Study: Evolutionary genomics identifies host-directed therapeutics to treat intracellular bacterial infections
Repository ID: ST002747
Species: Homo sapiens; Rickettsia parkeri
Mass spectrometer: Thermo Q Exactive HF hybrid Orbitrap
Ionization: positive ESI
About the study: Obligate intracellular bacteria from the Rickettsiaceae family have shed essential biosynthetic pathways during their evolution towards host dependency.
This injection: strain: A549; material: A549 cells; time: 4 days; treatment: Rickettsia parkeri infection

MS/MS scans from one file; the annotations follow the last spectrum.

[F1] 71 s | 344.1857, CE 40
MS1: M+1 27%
78.0407 14
89.0607 66
91.0550 100 C7H7+
149.0242 37 C8H5O3+
301.7715 18
301.8075 29
327.2033 20
[F2] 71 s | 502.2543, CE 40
55.0552 12 C4H7+
57.0343 9 C3H5O+
67.0552 31 C5H7+
69.0708 15 C5H9+
79.0550 23 C6H7+
81.0707 26 C6H9+
91.0549 28 C7H7+
93.0704 22 C7H9+
95.0862 21 C7H11+
105.0706 16 C8H9+
119.0865 12 C9H11+
120.9666 19
121.1014 8 C9H13+
131.0862 8 C10H11+
133.1017 8 C10H13+
164.0087 20 C2H8NNaO4P+
203.1796 8
339.2516 9 C18H36NaO4+
361.2291 8
361.2746 100 C21H38NaO3+
459.2138 17 C20H37NaO8P+ loss of C2H5N
502.2543 9 precursor
[F3] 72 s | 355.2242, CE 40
53.0623 4
55.0551 18 C4H7+
57.0709 27 C4H9+
59.0501 51 C3H7O+
60.0534 8
83.0864 7 C6H11+
87.0448 14 C4H7O2+
88.0483 7
98.9850 5 H4O4P+
101.0967 10 C6H13O+
103.0761 100 C5H11O2+
104.0793 37
119.0707 6 C5H11O3+
187.7733 4
199.0737 15 C6H16O5P+
255.1371 6 C10H24O5P+
299.1616 5
301.8007 5

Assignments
F1 (344.1857): The ion is C20H26NO4+. Class: Benzene and substituted derivatives.
F2 (502.2543): [M+Na]+ of PE 17:1, C22H42NO8P. Another ion of the same compound would help confirm this.
F3 (355.2242): Ion C16H36O6P+, likely [M+H]+ of C16H35O6P; structure open. (p = 0.92).
Ranked candidates for C16H35O6P [M+H]+: CCCCOCCOP(=O)(OCCCC)OCCOCCCC (in silico) 0.17; bis(2-hexoxyethyl) hydrogen phosphate, CCCCCCOCCOP(=O)(O)OCCOCCCCCC 0.04; none of these 0.79
